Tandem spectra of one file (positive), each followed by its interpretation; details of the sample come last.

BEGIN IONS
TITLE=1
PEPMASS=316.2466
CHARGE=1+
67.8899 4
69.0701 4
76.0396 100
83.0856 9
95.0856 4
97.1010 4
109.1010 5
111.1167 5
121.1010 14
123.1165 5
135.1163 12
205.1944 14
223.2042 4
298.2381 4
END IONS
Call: Main product ions: 205.1944 C15H25+, 121.1010 C9H13+, 76.0396 C2H6NO2+. Composition C17H34NO4+; not identified further. Likely class: Carboxylic acids and derivatives. tR 19.6 min.

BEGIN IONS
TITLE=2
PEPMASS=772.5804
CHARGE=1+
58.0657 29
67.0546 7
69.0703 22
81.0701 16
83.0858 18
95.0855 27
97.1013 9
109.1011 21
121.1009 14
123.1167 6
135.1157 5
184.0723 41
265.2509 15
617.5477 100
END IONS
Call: Lipid PE 38:2 (C43H82NO8P, [M+H]+); chains and positions are not fixed. tR 17.0 min.

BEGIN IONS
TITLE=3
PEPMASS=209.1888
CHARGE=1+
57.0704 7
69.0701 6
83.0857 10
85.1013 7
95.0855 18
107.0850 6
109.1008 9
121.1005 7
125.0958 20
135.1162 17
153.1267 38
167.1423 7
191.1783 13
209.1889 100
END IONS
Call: Composition C14H25O+; not identified further. tR 17.4 min.
Chance of each structure for C14H26O2 [M+H-H2O]+: 0.30 2,4,7,9-Tetramethyl-5-decyne-4,7-diol, CC(C)CC(C)(O)C#CC(C)(O)CC(C)C; 0.70 none of these

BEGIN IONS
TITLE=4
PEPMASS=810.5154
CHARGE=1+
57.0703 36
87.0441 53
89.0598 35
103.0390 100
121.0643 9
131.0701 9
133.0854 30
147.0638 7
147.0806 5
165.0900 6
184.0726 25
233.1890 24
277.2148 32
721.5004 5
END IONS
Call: Fragments: 103.0390 C4H7O3+, 87.0441 C4H7O2+, 57.0703 C4H9+. Likely formula C40H72O15 ([M+NH4]+, ion C40H76NO15+). Likely class: Benzene and substituted derivatives. tR 20.0 min.
Chance of each structure for C40H72O15 [M+NH4]+: 0.18 CCCCCCCCc1ccc(OCCOCCOCCOCCOCCOCCOCCOCCOCCOCCOCCOCCOCC(=O)O)cc1; 0.16 CC(C)(C)CC(C)(C)c1ccc(OCCOCCOCCOCCOCCOCCOCCOCCOCCOCCOCCOCCOCC(=O)O)cc1 (in silico); 0.66 none of these

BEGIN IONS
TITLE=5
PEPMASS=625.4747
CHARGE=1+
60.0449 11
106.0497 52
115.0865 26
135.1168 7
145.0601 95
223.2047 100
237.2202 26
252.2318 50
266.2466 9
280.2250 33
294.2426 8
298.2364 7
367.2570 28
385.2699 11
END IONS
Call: Likely formula C35H64N2O7 ([M+H]+, ion C35H65N2O7+). Likely class: Carboxylic acids and derivatives. tR 18.7 min.
Chance of each structure for C35H64N2O7 [M+H]+: 0.18 CCCCCC=CCCCCCCCC(=O)OC(CCCCCCC)CCCCCCC(=O)NCC(=O)NC(CO)C(=O)O; 0.09 CC(C)CCCCCCCC=CCCC(=O)OC(CCCCCCCCCC(C)C)CC(=O)NCC(=O)NC(CO)C(=O)O (in silico); 0.73 none of these

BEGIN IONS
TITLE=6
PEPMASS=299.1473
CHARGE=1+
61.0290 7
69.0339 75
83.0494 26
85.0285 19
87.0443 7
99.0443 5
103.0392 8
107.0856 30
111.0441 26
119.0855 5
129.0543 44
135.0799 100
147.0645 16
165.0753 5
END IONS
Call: Likely formula C15H22O6 ([M+H]+, ion C15H23O6+). tR 17.7 min.
Chance of each structure for C15H22O6 [M+H]+: 0.14 Cc1ccc(C2OCC(O)C(C(O)C(O)CO)O2)cc1C; 0.11 Cc1ccc(C2OC(CO)C(O)C(C(O)CO)O2)cc1C; 0.05 Cc1ccc(C2OCC(O)C(C(O)C(O)CO)O2)c(C)c1; 0.70 none of these

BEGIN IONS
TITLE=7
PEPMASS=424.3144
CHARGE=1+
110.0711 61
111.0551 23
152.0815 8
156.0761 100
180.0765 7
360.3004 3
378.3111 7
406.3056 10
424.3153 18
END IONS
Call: Peaks explained: 156.0761 C6H10N3O2+, 110.0711 C5H8N3+. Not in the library, but it fragments like 3-hydroxytetradecanoyl histidine (CCCCCCCCCCCC(O)CC(=O)NC(Cc1c[nH]cn1)C(=O)O) offset by +42.0470 = +C3H6. Likely C23H41N3O4, observed as [M+H]+. Suggests C3H6 more (longer chain). tR 18.1 min.

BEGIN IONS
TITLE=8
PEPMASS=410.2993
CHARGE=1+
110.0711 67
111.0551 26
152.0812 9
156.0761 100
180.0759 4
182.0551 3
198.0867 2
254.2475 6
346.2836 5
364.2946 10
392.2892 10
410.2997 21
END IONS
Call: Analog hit: 3-hydroxytetradecanoyl histidine | CCCCCCCCCCCC(O)CC(=O)NC(Cc1c[nH]cn1)C(=O)O | [M+H]+ | delta +28.0313 | +C2H4. That gives C22H39N3O4 ([M+H]+). Most simply C2H4 more (chain two carbons longer, or two methyls), position undetermined. tR 17.1 min.

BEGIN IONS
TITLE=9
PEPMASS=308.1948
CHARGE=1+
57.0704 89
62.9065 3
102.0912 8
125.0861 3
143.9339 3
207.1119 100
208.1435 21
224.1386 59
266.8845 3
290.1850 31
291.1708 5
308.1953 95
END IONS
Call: Composition C16H26N3O3+; not identified further. tR 17.2 min.

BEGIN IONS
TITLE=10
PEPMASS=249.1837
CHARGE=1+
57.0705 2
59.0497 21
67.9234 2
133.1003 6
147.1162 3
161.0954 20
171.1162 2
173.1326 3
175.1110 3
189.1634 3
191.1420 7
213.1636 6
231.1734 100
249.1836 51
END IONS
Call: Likely formula C16H24O2 ([M+H]+, ion C16H25O2+). tR 16.8 min.
Chance of each structure for C16H24O2 [M+H]+: 0.13 CC1=C2CC3CC(CO)C(C)C2(CC1=O)C3(C)C; 0.08 CCCC1CCC2=C(CCC3(C)C2=CCC3O)O1; 0.04 CC1(C)CCCC2(C)C1=CC(=O)C1(C)OCCC21; 0.75 none of these

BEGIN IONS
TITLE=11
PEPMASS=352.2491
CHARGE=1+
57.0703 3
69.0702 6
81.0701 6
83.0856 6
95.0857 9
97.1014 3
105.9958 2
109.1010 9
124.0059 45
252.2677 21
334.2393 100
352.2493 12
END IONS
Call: Fragment formulas: 334.2393 C17H36NO3S+, 124.0059 C2H6NO3S+. Likely formula C17H37NO4S ([M+H]+, ion C17H38NO4S+). Likely class: Organic sulfonic acids and derivatives. tR 18.0 min.
Chance of each structure for C17H37NO4S [M+H]+: 0.30 Capnine, CC(C)CCCCCCCCCCCC(O)C(N)CS(=O)(=O)O; 0.08 CCCCCCCCCCCCCCC(O)C(N)CS(=O)(=O)O (in silico); 0.62 none of these

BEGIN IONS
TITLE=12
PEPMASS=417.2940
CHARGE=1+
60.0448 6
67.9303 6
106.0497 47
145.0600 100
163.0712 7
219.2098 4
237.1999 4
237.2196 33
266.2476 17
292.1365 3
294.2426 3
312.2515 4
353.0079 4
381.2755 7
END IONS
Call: Likely formula C21H40N2O6 ([M+H]+, ion C21H41N2O6+). Likely class: Carboxylic acids and derivatives. tR 19.2 min.
Chance of each structure for C21H40N2O6 [M+H]+: 0.15 CCCCCCCCCCCCCC(O)CC(=O)NCC(=O)NC(CO)C(=O)O (in silico); 0.06 CC(C)CCCCCCCCCCC(O)CC(=O)NCC(=O)NC(CO)C(=O)O (in silico); 0.79 none of these

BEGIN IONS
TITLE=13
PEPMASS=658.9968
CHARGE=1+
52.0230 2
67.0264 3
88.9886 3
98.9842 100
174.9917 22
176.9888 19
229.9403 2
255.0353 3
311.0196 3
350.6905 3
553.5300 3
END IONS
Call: Unassigned. tR 17.1 min.

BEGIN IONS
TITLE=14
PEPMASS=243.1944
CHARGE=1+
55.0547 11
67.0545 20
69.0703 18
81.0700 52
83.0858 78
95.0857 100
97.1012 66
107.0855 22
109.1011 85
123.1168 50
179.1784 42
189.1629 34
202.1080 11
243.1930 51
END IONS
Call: Main product ions: 109.1011 C8H13+, 97.1012 C7H13+, 95.0857 C7H11+, 83.0858 C6H11+. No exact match. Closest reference: Dodecanedioic acid, O=C(O)CCCCCCCCCCC(=O)O ([M+H-H2O]+ 213.1485), shifted by +30.0470 (+C2H6). Ion formula C14H27O3+. The scaffold is a hypothesis. tR 17.8 min.

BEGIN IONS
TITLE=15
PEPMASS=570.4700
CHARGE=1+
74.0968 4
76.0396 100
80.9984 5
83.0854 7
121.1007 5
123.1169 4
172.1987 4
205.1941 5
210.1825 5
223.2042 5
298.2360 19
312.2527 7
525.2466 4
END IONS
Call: Composition C33H64NO6+; not identified further. Likely class: Carboxylic acids and derivatives. tR 18.3 min.

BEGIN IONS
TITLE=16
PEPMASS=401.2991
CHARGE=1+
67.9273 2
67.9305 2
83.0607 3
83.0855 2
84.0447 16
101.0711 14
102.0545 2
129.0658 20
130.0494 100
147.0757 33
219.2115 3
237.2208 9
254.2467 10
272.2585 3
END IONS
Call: Likely formula C21H40N2O5 ([M+H]+, ion C21H41N2O5+). Likely class: Carboxylic acids and derivatives. tR 19.2 min.
Chance of each structure for C21H40N2O5 [M+H]+: 0.09 CCCCCCCCC(O)CCCCCCC(=O)NC(CCC(N)=O)C(=O)O (in silico); 0.07 3-hydroxyhexadecanoyl glutamine, CCCCCCCCCCCCCC(O)CC(=O)NC(CCC(N)=O)C(=O)O (in silico); 0.05 NC(=O)CCC(NC(=O)CCCCCCCCCCCCCCCO)C(=O)O (in silico); 0.79 none of these

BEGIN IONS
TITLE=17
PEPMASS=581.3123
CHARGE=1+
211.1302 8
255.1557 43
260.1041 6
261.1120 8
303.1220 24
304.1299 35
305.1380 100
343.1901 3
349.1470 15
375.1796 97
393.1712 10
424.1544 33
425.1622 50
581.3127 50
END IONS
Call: No confident match or formula. tR 17.7 min.

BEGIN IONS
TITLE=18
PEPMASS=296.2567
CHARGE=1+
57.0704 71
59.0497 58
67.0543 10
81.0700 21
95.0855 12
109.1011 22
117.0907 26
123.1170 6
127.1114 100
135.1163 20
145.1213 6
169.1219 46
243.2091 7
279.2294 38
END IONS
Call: Main product ions: 169.1219 C10H17O2+, 127.1114 C8H15O+, 59.0497 C3H7O+, 57.0704 C4H9+. Composition C18H34NO2+; not identified further. tR 19.7 min.

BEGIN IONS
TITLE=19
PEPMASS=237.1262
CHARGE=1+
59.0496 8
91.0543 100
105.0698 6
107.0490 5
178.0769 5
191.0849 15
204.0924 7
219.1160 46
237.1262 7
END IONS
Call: Main product ions: 219.1160 C17H15+, 191.0849 C15H11+, 91.0543 C7H7+, 59.0496 C3H7O+. Composition C17H17O+; not identified further. tR 16.9 min.

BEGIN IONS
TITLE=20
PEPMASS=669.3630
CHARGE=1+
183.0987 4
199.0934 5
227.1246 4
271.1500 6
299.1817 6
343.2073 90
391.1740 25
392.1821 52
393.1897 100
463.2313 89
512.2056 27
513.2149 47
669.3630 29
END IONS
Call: Unassigned. tR 17.6 min.

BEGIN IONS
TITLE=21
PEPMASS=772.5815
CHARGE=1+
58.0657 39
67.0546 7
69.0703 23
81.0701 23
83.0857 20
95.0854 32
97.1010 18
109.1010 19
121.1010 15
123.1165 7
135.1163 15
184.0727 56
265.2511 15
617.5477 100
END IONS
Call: Composition C43H83NO8P+; not identified further. Likely class: Glycerophospholipids. tR 18.9 min.

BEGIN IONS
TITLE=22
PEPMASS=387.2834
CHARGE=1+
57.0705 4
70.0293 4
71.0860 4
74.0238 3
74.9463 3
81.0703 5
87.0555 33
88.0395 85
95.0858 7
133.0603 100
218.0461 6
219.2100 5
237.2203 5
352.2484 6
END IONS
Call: Fragments: 352.2484 C20H34NO4+, 219.2100 C16H27+, 133.0603 C4H9N2O3+, 95.0858 C7H11+, 88.0395 C3H6NO2+, 87.0555 C3H7N2O+. Likely formula C20H38N2O5 ([M+H]+, ion C20H39N2O5+). Likely class: Carboxylic acids and derivatives. tR 19.3 min.

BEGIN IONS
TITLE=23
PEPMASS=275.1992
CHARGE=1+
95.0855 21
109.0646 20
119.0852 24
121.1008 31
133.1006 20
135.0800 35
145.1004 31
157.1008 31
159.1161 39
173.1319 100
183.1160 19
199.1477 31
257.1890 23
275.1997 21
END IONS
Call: Composition C18H27O2+; not identified further. Likely class: Prenol lipids. tR 16.8 min.

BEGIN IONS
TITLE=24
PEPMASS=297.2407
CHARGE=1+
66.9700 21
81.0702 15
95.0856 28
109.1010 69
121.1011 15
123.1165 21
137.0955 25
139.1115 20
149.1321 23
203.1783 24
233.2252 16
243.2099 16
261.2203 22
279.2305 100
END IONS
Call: Peaks explained: 279.2305 C18H31O2+, 109.1010 C8H13+. Composition C18H33O3+; not identified further. tR 19.8 min.

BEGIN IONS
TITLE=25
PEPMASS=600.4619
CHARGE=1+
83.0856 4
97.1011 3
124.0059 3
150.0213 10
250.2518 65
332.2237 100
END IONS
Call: Composition C34H66NO5S+; not identified further. Likely class: Fatty Acyls. tR 17.1 min.
Chance of each structure: 0.19 Flavocristamide A, CC(C)CCCCCCCCCC=CC(O)C(CS(=O)(=O)O)NC(=O)CC(O)CCCCCCCCCCCC(C)C as [M+H-H2O]+; 0.05 CCCCCCCC=CCCCCCCCC(=O)NC(CS(=O)(=O)O)C(O)C=CCCCCCCCCCCCC as [M+H]+; 0.76 none of these

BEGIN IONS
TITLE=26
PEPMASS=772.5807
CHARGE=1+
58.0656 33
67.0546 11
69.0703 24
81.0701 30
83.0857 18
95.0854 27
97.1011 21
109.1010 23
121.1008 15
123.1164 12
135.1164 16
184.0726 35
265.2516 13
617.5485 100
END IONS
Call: Assigned ions: 617.5485 C40H73O4+, 184.0726 C5H15NO4P+, 58.0656 C3H8N+. Lipid PE 38:2 (C43H82NO8P, [M+H]+); chains and positions are not fixed. tR 17.9 min.

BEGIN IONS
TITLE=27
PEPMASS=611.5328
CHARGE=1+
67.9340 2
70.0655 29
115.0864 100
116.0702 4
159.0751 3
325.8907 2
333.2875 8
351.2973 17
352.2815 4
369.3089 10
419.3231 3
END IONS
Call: Likely formula C36H70N2O5 ([M+H]+, ion C36H71N2O5+). Likely class: Carboxylic acids and derivatives. tR 18.1 min.
Chance of each structure for C36H70N2O5 [M+H]+: 0.08 CCCCCCCCCCCCCC(CC(=O)NC(CCCN)C(=O)O)OC(=O)CCCCCCCCCCCC(C)C (in silico); 0.03 CC(C)CCCCCCCCCCCC(=O)OC(CCCCCCCCCCC(C)C)CC(=O)NC(CCCN)C(=O)O (in silico); 0.89 none of these

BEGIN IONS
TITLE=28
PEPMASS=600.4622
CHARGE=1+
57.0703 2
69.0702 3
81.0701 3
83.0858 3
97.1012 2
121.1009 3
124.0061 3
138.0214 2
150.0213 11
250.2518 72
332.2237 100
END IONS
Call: Composition C34H66NO5S+; not identified further. Likely class: Fatty Acyls. tR 18.3 min.
Chance of each structure: 0.19 Flavocristamide A, CC(C)CCCCCCCCCC=CC(O)C(CS(=O)(=O)O)NC(=O)CC(O)CCCCCCCCCCCC(C)C as [M+H-H2O]+; 0.05 CCCCCCCC=CCCCCCCCC(=O)NC(CS(=O)(=O)O)C(O)C=CCCCCCCCCCCCC as [M+H]+; 0.76 none of these

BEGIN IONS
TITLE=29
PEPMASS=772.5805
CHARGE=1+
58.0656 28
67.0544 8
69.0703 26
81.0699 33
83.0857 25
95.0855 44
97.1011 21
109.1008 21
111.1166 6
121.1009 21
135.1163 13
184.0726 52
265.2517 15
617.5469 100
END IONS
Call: Composition C43H83NO8P+; not identified further. Likely class: Glycerophospholipids. tR 17.4 min.

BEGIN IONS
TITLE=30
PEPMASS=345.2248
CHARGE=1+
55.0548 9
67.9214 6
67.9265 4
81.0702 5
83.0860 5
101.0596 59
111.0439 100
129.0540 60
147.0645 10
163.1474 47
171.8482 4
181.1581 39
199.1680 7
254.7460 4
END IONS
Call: Assigned ions: 181.1581 C12H21O+, 163.1474 C12H19+, 147.0645 C6H11O4+, 129.0540 C6H9O3+, 111.0439 C6H7O2+, 101.0596 C5H9O2+. Likely formula C18H32O6 ([M+H]+, ion C18H33O6+). Likely class: Fatty Acyls. tR 17.6 min.
Chance of each structure for C18H32O6 [M+H]+: 0.12 O=C(O)CCCCCCCCCCCOC(=O)CCCCC(=O)O (in silico); 0.03 CCCCCCCCCC(CC(=O)O)OC(=O)CCCCC(=O)O (in silico); 0.85 none of these

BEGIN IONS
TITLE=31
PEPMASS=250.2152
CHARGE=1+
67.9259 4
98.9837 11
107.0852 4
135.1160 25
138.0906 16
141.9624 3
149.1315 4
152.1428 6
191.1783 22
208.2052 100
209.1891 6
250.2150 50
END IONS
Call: Composition C16H28NO+; not identified further. tR 17.4 min.

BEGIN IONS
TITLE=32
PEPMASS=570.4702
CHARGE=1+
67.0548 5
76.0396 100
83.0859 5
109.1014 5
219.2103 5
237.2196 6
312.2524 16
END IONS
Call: Composition C33H64NO6+; not identified further. Likely class: Carboxylic acids and derivatives. tR 17.0 min.

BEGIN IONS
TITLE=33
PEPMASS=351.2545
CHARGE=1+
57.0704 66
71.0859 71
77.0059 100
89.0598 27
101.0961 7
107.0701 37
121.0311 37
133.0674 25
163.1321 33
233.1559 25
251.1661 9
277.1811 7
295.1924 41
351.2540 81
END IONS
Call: Main product ions: 77.0059 C2H5OS+, 71.0859 C5H11+. Tentative composition C18H39O4S+. tR 18.5 min.

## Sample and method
Sample origin: Postechiella marina
Acquired on: Q Exactive Plus
Preparation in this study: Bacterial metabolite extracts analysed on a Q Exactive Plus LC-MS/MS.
Material: bacterial metabolite extract
Setting: Wadden Sea isolate
Data set: microbeMASST submission MPI Bremen
